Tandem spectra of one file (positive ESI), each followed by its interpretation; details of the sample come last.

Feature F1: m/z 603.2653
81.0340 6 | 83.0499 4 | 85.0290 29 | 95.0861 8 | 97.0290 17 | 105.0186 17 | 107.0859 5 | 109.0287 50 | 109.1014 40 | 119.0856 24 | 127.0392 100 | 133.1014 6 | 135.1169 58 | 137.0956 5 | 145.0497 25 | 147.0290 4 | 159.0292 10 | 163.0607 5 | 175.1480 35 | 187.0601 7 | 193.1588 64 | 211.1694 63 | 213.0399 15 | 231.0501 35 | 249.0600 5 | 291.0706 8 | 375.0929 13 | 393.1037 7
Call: Composition C28H43O14+; not identified further. (p = 0.95). Elutes at 5.5 min.
Peaks: 393.1037 C15H21O12+ | 375.0929 C15H19O11+ | 291.0706 C11H15O9+ | 249.0600 C9H13O8+ | 231.0501 C9H11O7+ | 213.0399 C9H9O6+ | 211.1694 C13H23O2+ | 193.1588 C13H21O+ | 187.0601 C8H11O5+ | 175.1480 C13H19+ | 163.0607 C6H11O5+ | 159.0292 C6H7O5+ | 147.0290 C5H7O5+ | 145.0497 C6H9O4+ | 137.0956 C9H13O+ | 135.1169 C10H15+ | 133.1014 C10H13+ | 127.0392 C6H7O3+ | 119.0856 C9H11+ | 109.1014 C8H13+ | 109.0287 C6H5O2+ | 107.0859 C8H11+ | 105.0186 C3H5O4+ | 97.0290 C5H5O2+ | 95.0861 C7H11+ | 85.0290 C4H5O2+ | 83.0499 C5H7O+ | 81.0340 C5H5O+

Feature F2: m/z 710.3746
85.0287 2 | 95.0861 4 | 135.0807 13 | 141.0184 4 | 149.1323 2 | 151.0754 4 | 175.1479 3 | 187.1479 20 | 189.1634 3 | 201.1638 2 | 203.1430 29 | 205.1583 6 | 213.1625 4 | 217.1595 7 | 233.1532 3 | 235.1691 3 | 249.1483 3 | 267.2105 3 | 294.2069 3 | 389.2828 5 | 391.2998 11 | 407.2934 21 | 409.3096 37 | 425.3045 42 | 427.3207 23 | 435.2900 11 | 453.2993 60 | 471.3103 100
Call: Ion C36H56NO13+, likely [M+NH4]+ of C36H52O13; structure open. (p = 0.96). Elutes at 6.2 min.
Peaks: 471.3103 C29H43O5+ | 453.2993 C29H41O4+ | 435.2900 C29H39O3+ | 427.3207 C28H43O3+ | 425.3045 C28H41O3+ | 409.3096 C28H41O2+ | 407.2934 C28H39O2+ | 391.2998 C28H39O+ | 389.2828 C28H37O+ | 217.1595 C15H21O+ | 205.1583 C14H21O+ | 203.1430 C14H19O+ | 187.1479 C14H19+ | 151.0754 C9H11O2+ | 141.0184 C6H5O4+ | 135.0807 C9H11O+ | 95.0861 C7H11+

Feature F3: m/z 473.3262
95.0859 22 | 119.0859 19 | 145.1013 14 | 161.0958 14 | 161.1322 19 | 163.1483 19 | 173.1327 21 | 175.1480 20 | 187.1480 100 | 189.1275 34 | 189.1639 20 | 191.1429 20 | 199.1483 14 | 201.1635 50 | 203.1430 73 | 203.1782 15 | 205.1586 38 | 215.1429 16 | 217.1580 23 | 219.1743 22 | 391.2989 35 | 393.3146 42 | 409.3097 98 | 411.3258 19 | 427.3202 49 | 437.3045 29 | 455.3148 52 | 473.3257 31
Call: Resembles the [M+H]+ spectrum of Platanic acid (CC(=O)C1CCC2(C(=O)O)CCC3(C)C(CCC4C5(C)CCC(O)C(C)(C)C5CCC43C)C12, m/z 459.3469); the precursor differs by +O -H2. Likely C29H44O5, observed as [M+H]+. The scaffold is a hypothesis. Elutes at 6.2 min.
Peaks: 473.3257 C29H45O5+ (precursor) | 455.3148 C29H43O4+ (loss of H2O) | 437.3045 C29H41O3+ (loss of 2 H2O) | 427.3202 C28H43O3+ (loss of CH2O2) | 409.3097 C28H41O2+ (loss of CH2O2 + H2O) | 391.2989 C28H39O+ (loss of CH6O4) | 217.1580 C15H21O+ | 215.1429 C15H19O+ | 205.1586 C14H21O+ | 203.1430 C14H19O+ | 201.1635 C15H21+ | 191.1429 C13H19O+ | 189.1639 C14H21+ | 189.1275 C13H17O+ | 187.1480 C14H19+ | 175.1480 C13H19+ | 173.1327 C13H17+ | 163.1483 C12H19+ | 161.1322 C12H17+ | 161.0958 C11H13O+ | 145.1013 C11H13+ | 119.0859 C9H11+ | 95.0859 C7H11+

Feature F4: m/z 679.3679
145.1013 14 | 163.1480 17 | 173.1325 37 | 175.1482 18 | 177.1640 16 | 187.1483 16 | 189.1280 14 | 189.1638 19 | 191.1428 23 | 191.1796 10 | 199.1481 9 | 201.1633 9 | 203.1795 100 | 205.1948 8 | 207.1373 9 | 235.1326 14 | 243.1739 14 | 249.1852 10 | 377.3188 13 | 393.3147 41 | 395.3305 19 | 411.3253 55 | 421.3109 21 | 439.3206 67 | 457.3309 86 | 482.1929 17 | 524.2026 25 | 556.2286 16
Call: Ion C36H55O12+, likely [M+H]+ of C36H54O12; structure open. (p = 0.97). Elutes at 5.7 min.
Peaks: 457.3309 C29H45O4+ | 439.3206 C29H43O3+ | 421.3109 C29H41O2+ | 411.3253 C28H43O2+ | 395.3305 C28H43O+ | 393.3147 C28H41O+ | 249.1852 C16H25O2+ | 243.1739 C17H23O+ | 235.1326 C14H19O3+ | 207.1373 C13H19O2+ | 205.1948 C15H25+ | 203.1795 C15H23+ | 201.1633 C15H21+ | 199.1481 C15H19+ | 191.1796 C14H23+ | 191.1428 C13H19O+ | 189.1638 C14H21+ | 189.1280 C13H17O+ | 187.1483 C14H19+ | 177.1640 C13H21+ | 175.1482 C13H19+ | 173.1325 C13H17+ | 163.1480 C12H19+ | 145.1013 C11H13+

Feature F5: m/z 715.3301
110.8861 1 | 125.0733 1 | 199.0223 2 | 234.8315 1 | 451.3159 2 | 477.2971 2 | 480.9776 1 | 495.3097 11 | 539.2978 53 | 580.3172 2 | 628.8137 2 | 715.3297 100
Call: Ion C36H52NaO13+, likely [M+Na]+ of C36H52O13; structure open. (p = 0.99). Elutes at 5.5 min.
Peaks: 715.3297 C36H52NaO13+ (precursor) | 539.2978 C30H44NaO7+ (loss of C6H8O6)

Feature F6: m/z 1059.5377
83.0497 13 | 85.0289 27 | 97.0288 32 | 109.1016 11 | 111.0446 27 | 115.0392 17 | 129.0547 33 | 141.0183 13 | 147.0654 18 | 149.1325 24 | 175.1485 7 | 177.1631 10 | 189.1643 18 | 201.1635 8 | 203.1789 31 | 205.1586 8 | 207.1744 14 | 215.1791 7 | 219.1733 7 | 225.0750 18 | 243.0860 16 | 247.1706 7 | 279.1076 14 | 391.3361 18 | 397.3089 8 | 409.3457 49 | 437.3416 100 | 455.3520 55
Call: Ion C52H83O22+, likely [M+H]+ of C52H82O22; structure open. Class: Prenol lipids. (p = 0.84). Elutes at 5.8 min.
Peaks: 455.3520 C30H47O3+ | 437.3416 C30H45O2+ | 409.3457 C29H45O+ | 397.3089 C27H41O2+ | 391.3361 C29H43+ | 279.1076 C11H19O8+ | 247.1706 C16H23O2+ | 243.0860 C11H15O6+ | 225.0750 C11H13O5+ | 215.1791 C16H23+ | 207.1744 C14H23O+ | 205.1586 C14H21O+ | 203.1789 C15H23+ | 201.1635 C15H21+ | 189.1643 C14H21+ | 177.1631 C13H21+ | 175.1485 C13H19+ | 149.1325 C11H17+ | 147.0654 C6H11O4+ | 141.0183 C6H5O4+ | 129.0547 C6H9O3+ | 115.0392 C5H7O3+ | 111.0446 C6H7O2+ | 109.1016 C8H13+ | 97.0288 C5H5O2+ | 85.0289 C4H5O2+ | 83.0497 C5H7O+

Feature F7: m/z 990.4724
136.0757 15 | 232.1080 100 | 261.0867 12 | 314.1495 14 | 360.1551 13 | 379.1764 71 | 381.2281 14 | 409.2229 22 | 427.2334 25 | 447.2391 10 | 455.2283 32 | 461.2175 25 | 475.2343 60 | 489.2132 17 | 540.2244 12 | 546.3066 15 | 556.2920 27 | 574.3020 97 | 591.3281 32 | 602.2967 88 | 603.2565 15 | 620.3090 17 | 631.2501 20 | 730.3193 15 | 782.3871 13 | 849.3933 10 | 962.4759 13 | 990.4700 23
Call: No annotation. Elutes at 5.9 min.

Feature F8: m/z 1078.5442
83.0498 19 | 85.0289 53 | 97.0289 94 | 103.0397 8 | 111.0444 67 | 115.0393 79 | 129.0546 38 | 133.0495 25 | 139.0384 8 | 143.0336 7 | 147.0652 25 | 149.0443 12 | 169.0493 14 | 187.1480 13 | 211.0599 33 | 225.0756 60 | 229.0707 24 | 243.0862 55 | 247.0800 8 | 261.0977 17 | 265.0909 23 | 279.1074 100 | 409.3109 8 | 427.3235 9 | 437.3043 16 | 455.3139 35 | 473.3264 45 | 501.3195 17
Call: Ion C51H84NO23+, likely [M+NH4]+ of C51H80O23; structure open. (p = 0.96). Elutes at 5.7 min.
Peaks: 501.3195 C30H45O6+ | 473.3264 C29H45O5+ | 437.3043 C29H41O3+ | 409.3109 C28H41O2+ | 279.1074 C11H19O8+ | 265.0909 C10H17O8+ | 261.0977 C11H17O7+ | 243.0862 C11H15O6+ | 229.0707 C10H13O6+ | 225.0756 C11H13O5+ | 211.0599 C10H11O5+ | 187.1480 C14H19+ | 169.0493 C8H9O4+ | 149.0443 C5H9O5+ | 147.0652 C6H11O4+ | 143.0336 C6H7O4+ | 139.0384 C7H7O3+ | 133.0495 C5H9O4+ | 129.0546 C6H9O3+ | 115.0393 C5H7O3+ | 111.0444 C6H7O2+ | 103.0397 C4H7O3+ | 97.0289 C5H5O2+ | 85.0289 C4H5O2+ | 83.0498 C5H7O+

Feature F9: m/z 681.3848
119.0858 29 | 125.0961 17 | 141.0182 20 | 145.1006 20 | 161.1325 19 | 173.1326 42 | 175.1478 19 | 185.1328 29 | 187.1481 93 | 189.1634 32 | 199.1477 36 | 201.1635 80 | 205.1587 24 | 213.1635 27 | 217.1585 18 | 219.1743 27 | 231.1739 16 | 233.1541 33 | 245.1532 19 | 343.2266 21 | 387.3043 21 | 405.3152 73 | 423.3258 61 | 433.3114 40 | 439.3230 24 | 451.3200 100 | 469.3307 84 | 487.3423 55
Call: Ion C36H57O12+, likely [M+H]+ of C36H56O12; structure open. (p = 0.94). Elutes at 5.6 min.
Peaks: 487.3423 C30H47O5+ (loss of C6H10O7) | 469.3307 C30H45O4+ | 451.3200 C30H43O3+ | 439.3230 C29H43O3+ | 423.3258 C29H43O2+ | 405.3152 C29H41O+ | 343.2266 C22H31O3+ | 245.1532 C16H21O2+ | 233.1541 C15H21O2+ | 231.1739 C16H23O+ | 219.1743 C15H23O+ | 217.1585 C15H21O+ | 213.1635 C16H21+ | 205.1587 C14H21O+ | 201.1635 C15H21+ | 199.1477 C15H19+ | 189.1634 C14H21+ | 187.1481 C14H19+ | 185.1328 C14H17+ | 175.1478 C13H19+ | 173.1326 C13H17+ | 161.1325 C12H17+ | 145.1006 C11H13+ | 141.0182 C6H5O4+ | 125.0961 C8H13O+ | 119.0858 C9H11+

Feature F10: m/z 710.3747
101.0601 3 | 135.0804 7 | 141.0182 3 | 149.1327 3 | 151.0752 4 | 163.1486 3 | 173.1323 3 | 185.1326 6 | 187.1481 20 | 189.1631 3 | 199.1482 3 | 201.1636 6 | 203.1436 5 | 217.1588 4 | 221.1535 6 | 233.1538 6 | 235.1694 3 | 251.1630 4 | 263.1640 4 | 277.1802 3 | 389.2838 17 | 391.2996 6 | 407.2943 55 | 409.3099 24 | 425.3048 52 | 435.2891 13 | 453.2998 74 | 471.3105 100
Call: Ion C36H56NO13+, likely [M+NH4]+ of C36H52O13; structure open. (p = 0.98). Elutes at 5.5 min.
Peaks: 471.3105 C29H43O5+ | 453.2998 C29H41O4+ | 435.2891 C29H39O3+ | 425.3048 C28H41O3+ | 409.3099 C28H41O2+ | 407.2943 C28H39O2+ | 391.2996 C28H39O+ | 389.2838 C28H37O+ | 233.1538 C15H21O2+ | 221.1535 C14H21O2+ | 203.1436 C14H19O+ | 201.1636 C15H21+ | 187.1481 C14H19+ | 185.1326 C14H17+ | 151.0752 C9H11O2+ | 135.0804 C9H11O+

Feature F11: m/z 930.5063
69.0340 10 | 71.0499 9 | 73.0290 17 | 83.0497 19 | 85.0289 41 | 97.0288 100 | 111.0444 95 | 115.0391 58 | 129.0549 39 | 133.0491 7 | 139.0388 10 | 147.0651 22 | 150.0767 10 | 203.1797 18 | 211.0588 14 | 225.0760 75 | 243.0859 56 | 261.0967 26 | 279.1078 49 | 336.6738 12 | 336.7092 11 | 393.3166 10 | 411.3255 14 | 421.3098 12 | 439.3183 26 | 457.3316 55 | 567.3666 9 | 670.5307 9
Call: Ion C46H76NO18+, likely [M+NH4]+ of C46H72O18; structure open. (p = 0.98). Elutes at 6.3 min.
Chance of each structure for C46H72O18 [M+NH4]+: CC1OC(OC2C(OC(=O)C34CCC(C)(C)CC3C3=CCC5C6(C)CC(O)C(O)C(C)(C(=O)O)C6CCC5(C)C3(C)CC4)OCC(O)C2O)C(O)C(O)C1OC1OCC(O)C(O)C1O: 22% | not listed: 78%
Peaks: 567.3666 C35H51O6+ | 457.3316 C29H45O4+ | 421.3098 C29H41O2+ | 411.3255 C28H43O2+ | 393.3166 C28H41O+ | 279.1078 C11H19O8+ | 261.0967 C11H17O7+ | 243.0859 C11H15O6+ | 225.0760 C11H13O5+ | 203.1797 C15H23+ | 150.0767 C5H12NO4+ | 147.0651 C6H11O4+ | 139.0388 C7H7O3+ | 133.0491 C5H9O4+ | 129.0549 C6H9O3+ | 115.0391 C5H7O3+ | 111.0444 C6H7O2+ | 97.0288 C5H5O2+ | 85.0289 C4H5O2+ | 83.0497 C5H7O+ | 73.0290 C3H5O2+ | 71.0499 C4H7O+ | 69.0340 C4H5O+

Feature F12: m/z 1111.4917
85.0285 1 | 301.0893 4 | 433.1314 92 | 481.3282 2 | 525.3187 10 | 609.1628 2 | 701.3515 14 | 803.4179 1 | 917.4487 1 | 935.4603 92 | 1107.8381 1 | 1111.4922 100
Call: Level 3: C52H80O24 | [M+Na]+ | 3-GluA-28-Xyl(1-4)Rha(1-2)Ara Medicagenic acid (NMR) or isomer | CC1OC(OC2C(OC(=O)C34CCC(C)(C)CC3C3=CCC5C6(C)CC(O)C(OC7OC(C(=O)O)C(O)C(O)C7O)C(C)(C(=O)O)C6CCC5(C)C3(C)CC4)OCC(O)C2O)C(O)C(O)C1OC1OCC(O)C(O)C1O. Belongs to Prenol lipids. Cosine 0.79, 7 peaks. Elutes at 5.7 min.
Peaks: 1111.4922 C52H80NaO24+ (precursor) | 935.4603 C46H72NaO18+ (loss of C6H8O6) | 481.3282 C29H46NaO4+ | 433.1314 C16H26NaO12+ | 301.0893 C11H18NaO8+ | 85.0285 C4H5O2+

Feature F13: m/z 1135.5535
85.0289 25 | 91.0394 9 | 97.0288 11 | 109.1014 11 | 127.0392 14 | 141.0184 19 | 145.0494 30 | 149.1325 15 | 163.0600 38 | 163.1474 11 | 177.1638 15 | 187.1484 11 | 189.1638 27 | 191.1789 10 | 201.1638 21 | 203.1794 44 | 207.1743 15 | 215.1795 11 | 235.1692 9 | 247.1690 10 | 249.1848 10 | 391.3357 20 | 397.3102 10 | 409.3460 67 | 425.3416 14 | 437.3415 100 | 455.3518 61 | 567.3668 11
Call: Ion C54H87O25+, likely [M+H]+ of C54H86O25; structure open. (p = 0.97). Elutes at 5.6 min.
Peaks: 455.3518 C30H47O3+ | 437.3415 C30H45O2+ | 425.3416 C29H45O2+ | 409.3460 C29H45O+ | 397.3102 C27H41O2+ | 391.3357 C29H43+ | 249.1848 C16H25O2+ | 247.1690 C16H23O2+ | 235.1692 C15H23O2+ | 215.1795 C16H23+ | 207.1743 C14H23O+ | 203.1794 C15H23+ | 201.1638 C15H21+ | 191.1789 C14H23+ | 189.1638 C14H21+ | 187.1484 C14H19+ | 177.1638 C13H21+ | 163.0600 C6H11O5+ | 149.1325 C11H17+ | 145.0494 C6H9O4+ | 141.0184 C6H5O4+ | 127.0392 C6H7O3+ | 109.1014 C8H13+ | 97.0288 C5H5O2+ | 91.0394 C3H7O3+ | 85.0289 C4H5O2+

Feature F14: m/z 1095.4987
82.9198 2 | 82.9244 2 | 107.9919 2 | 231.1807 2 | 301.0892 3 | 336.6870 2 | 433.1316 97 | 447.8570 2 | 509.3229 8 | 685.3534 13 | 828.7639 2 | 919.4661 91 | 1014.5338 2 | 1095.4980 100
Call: Ion C52H80NaO23+, likely [M+Na]+ of C52H80O23; structure open. Class: Prenol lipids. (p = 0.96). Elutes at 5.8 min.
Chance of each structure for C52H80O23 [M+Na]+: CC1OC(OC2C(OC(=O)C34CCC(C)(C)CC3C3=CCC5C6(C)CC(O)C(OC7OC(C(=O)O)C(O)C(O)C7O)C(C)(C=O)C6CCC5(C)C3(C)CC4)OCC(O)C2O)C(O)C(O)C1OC1OCC(O)C(O)C1O: 16% | CC1OC(OC2C(OC(=O)C34CCC(C)(C)CC3C3=CCC5C6(C)CCC(OC7OC(C(=O)O)C(O)C(O)C7O)C(C)(C=O)C6CCC5(C)C3(C)CC4O)OCC(O)C2O)C(O)C(O)C1OC1OCC(O)C(O)C1O (in silico): 5% | not listed: 79%
Peaks: 1095.4980 C52H80NaO23+ (precursor) | 919.4661 C46H72NaO17+ (loss of C6H8O6) | 433.1316 C16H26NaO12+

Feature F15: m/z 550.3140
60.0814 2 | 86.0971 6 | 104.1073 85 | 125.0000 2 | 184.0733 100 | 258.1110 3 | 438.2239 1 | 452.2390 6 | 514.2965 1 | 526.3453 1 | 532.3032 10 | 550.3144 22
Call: Composition C26H49NO9P+; not identified further. Class: Glycerophospholipids. (p = 0.93). Elutes at 6.0 min.
Peaks: 550.3144 C26H49NO9P+ (precursor) | 532.3032 C26H47NO8P+ (loss of H2O) | 184.0733 C5H15NO4P+ | 104.1073 C5H14NO+ | 86.0971 C5H12N+

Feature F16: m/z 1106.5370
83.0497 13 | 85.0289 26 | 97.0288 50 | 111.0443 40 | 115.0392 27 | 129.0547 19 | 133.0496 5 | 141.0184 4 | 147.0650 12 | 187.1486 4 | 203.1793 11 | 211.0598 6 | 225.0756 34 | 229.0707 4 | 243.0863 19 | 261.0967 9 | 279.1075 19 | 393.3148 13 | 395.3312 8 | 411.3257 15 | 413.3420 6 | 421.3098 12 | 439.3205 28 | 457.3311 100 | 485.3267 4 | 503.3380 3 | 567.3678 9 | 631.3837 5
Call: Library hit: 3-GluA-28-Xyl(1-4)Rha(1-2)Ara Medicagenic acid (NMR); C52H80O24; [M+NH4]+; C1CC2(C)C(=CCC3C4(C)CC(O)C(OC5OC(C(=O)O)C(O)C(O)C5O)C(C)(C(=O)O)C4CCC32C)C2CC(C)(C)CCC12C(=O)OC1OCC(O)C(O)C1OC1OC(C)C(OC2OCC(O)C(O)C2O)C(O)C1O. Isomers are not excluded. Elutes at 5.7 min.
Peaks: 631.3837 C36H55O9+ | 503.3380 C30H47O6+ | 485.3267 C30H45O5+ | 457.3311 C29H45O4+ | 439.3205 C29H43O3+ | 421.3098 C29H41O2+ | 411.3257 C28H43O2+ | 395.3312 C28H43O+ | 393.3148 C28H41O+ | 279.1075 C11H19O8+ | 261.0967 C11H17O7+ | 243.0863 C11H15O6+ | 229.0707 C10H13O6+ | 225.0756 C11H13O5+ | 211.0598 C10H11O5+ | 203.1793 C15H23+ | 187.1486 C14H19+ | 147.0650 C6H11O4+ | 133.0496 C5H9O4+ | 129.0547 C6H9O3+ | 115.0392 C5H7O3+ | 111.0443 C6H7O2+ | 97.0288 C5H5O2+ | 85.0289 C4H5O2+ | 83.0497 C5H7O+

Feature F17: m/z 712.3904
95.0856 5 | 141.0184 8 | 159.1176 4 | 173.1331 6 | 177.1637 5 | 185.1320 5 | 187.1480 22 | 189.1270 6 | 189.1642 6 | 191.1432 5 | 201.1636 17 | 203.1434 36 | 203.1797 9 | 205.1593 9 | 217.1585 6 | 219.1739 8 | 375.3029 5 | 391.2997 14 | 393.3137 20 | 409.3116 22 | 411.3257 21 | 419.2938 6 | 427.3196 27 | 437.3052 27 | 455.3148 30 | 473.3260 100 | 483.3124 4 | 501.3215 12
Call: Ion C36H58NO13+, likely [M+NH4]+ of C36H54O13; structure open. (p = 0.99). Elutes at 6.2 min.
Peaks: 501.3215 C30H45O6+ | 483.3124 C30H43O5+ | 473.3260 C29H45O5+ | 455.3148 C29H43O4+ | 437.3052 C29H41O3+ | 427.3196 C28H43O3+ | 411.3257 C28H43O2+ | 409.3116 C28H41O2+ | 391.2997 C28H39O+ | 219.1739 C15H23O+ | 217.1585 C15H21O+ | 205.1593 C14H21O+ | 203.1797 C15H23+ | 203.1434 C14H19O+ | 201.1636 C15H21+ | 191.1432 C13H19O+ | 189.1642 C14H21+ | 189.1270 C13H17O+ | 187.1480 C14H19+ | 185.1320 C14H17+ | 177.1637 C13H21+ | 173.1331 C13H17+ | 141.0184 C6H5O4+ | 95.0856 C7H11+

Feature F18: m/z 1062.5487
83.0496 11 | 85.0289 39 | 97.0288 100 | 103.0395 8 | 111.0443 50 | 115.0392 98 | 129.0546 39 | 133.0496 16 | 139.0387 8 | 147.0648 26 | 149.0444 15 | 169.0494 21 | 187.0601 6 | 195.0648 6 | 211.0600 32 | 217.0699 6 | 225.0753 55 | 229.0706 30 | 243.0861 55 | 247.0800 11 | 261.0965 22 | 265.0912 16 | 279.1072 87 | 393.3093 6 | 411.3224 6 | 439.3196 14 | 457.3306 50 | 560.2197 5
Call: Ion C51H84NO22+, likely [M+NH4]+ of C51H80O22; structure open. (p = 0.99). Elutes at 6.1 min.
Peaks: 457.3306 C29H45O4+ | 439.3196 C29H43O3+ | 279.1072 C11H19O8+ | 265.0912 C10H17O8+ | 261.0965 C11H17O7+ | 243.0861 C11H15O6+ | 229.0706 C10H13O6+ | 225.0753 C11H13O5+ | 217.0699 C9H13O6+ | 211.0600 C10H11O5+ | 195.0648 C10H11O4+ | 187.0601 C8H11O5+ | 169.0494 C8H9O4+ | 149.0444 C5H9O5+ | 147.0648 C6H11O4+ | 139.0387 C7H7O3+ | 133.0496 C5H9O4+ | 129.0546 C6H9O3+ | 115.0392 C5H7O3+ | 111.0443 C6H7O2+ | 103.0395 C4H7O3+ | 97.0288 C5H5O2+ | 85.0289 C4H5O2+ | 83.0496 C5H7O+

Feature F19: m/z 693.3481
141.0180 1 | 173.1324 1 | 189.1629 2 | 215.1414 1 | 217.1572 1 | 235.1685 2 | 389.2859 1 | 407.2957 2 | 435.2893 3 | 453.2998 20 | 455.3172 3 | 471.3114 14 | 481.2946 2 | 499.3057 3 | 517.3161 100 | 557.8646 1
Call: Ion C36H53O13+, likely [M+H]+ of C36H52O13; structure open. (p = 0.96). Elutes at 6.2 min.
Peaks: 517.3161 C30H45O7+ (loss of C6H8O6) | 471.3114 C29H43O5+ | 453.2998 C29H41O4+

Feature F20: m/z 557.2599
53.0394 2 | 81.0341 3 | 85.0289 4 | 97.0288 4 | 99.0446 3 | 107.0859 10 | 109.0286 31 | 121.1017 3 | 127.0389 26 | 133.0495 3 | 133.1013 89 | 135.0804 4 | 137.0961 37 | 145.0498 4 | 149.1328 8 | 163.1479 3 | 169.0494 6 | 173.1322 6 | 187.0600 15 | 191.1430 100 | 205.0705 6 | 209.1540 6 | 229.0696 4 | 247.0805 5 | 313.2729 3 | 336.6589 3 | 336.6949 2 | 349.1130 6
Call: Composition C27H41O12+; not identified further. (p = 0.99). Elutes at 5.8 min.
Peaks: 349.1130 C14H21O10+ | 247.0805 C10H15O7+ | 209.1540 C13H21O2+ | 205.0705 C8H13O6+ | 191.1430 C13H19O+ | 187.0600 C8H11O5+ | 173.1322 C13H17+ | 169.0494 C8H9O4+ | 149.1328 C11H17+ | 145.0498 C6H9O4+ | 137.0961 C9H13O+ | 133.1013 C10H13+ | 127.0389 C6H7O3+ | 109.0286 C6H5O2+ | 107.0859 C8H11+ | 97.0288 C5H5O2+ | 85.0289 C4H5O2+

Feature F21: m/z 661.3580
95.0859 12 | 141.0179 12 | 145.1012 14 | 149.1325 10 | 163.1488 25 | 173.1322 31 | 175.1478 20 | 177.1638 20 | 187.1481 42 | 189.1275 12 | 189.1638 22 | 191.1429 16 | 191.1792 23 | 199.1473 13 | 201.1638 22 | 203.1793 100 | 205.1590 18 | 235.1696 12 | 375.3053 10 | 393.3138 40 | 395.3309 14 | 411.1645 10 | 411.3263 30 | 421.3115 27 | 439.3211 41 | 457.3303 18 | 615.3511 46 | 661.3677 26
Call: Composition C36H53O11+; not identified further. (p = 0.97). Elutes at 5.6 min.
Peaks: 615.3511 C35H51O9+ (loss of CH2O2) | 457.3303 C29H45O4+ | 439.3211 C29H43O3+ | 421.3115 C29H41O2+ | 411.3263 C28H43O2+ | 411.1645 C20H27O9+ | 395.3309 C28H43O+ | 393.3138 C28H41O+ | 375.3053 C28H39+ | 235.1696 C15H23O2+ | 205.1590 C14H21O+ | 203.1793 C15H23+ | 201.1638 C15H21+ | 191.1792 C14H23+ | 191.1429 C13H19O+ | 189.1638 C14H21+ | 189.1275 C13H17O+ | 187.1481 C14H19+ | 177.1638 C13H21+ | 175.1478 C13H19+ | 173.1322 C13H17+ | 163.1488 C12H19+ | 149.1325 C11H17+ | 145.1012 C11H13+ | 141.0179 C6H5O4+ | 95.0859 C7H11+

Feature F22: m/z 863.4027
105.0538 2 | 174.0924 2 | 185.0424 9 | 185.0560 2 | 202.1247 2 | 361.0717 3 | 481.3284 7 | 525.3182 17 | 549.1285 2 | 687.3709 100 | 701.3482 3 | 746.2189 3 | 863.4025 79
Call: Ion C42H64NaO17+, likely [M+Na]+ of C42H64O17; structure open. Class: Prenol lipids. (p = 0.99). Elutes at 5.6 min.
Chance of each structure for C42H64O17 [M+Na]+: CC1(C)CCC2(C(=O)OC3OC(CO)C(O)C(O)C3O)CCC3(C)C(=CCC4C5(C)CC(O)C(OC6OC(C(=O)O)C(O)C(O)C6O)C(C)(C(=O)O)C5CCC43C)C2C1: 7% | CC1(C)CCC2(C(=O)OC3OC(CO)C(O)C(O)C3O)CCC3(C)C(=CCC4C5(C)CC(O)C(OC6OC(C(=O)O)C(O)C(O)C6O)C(C)(C=O)C5CCC43C)C2C1O (in silico): 5% | CC1CCC2(C(=O)OC3OC(CO)C(O)C(O)C3O)CCC3(C)C(=CCC4C5(C)CC(O)C(OC6OC(C(=O)O)C(O)C(O)C6O)C(C)(C=O)C5CCC43C)C2C1(C)O (in silico): 4% | not listed: 84%
Peaks: 863.4025 C42H64NaO17+ (precursor) | 687.3709 C36H56NaO11+ (loss of C6H8O6) | 525.3182 C30H46NaO6+ | 481.3284 C29H46NaO4+ | 185.0424 C6H10NaO5+

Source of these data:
Sample origin: Medicago lupulina
MS platform: Orbitrap Fusion
Sample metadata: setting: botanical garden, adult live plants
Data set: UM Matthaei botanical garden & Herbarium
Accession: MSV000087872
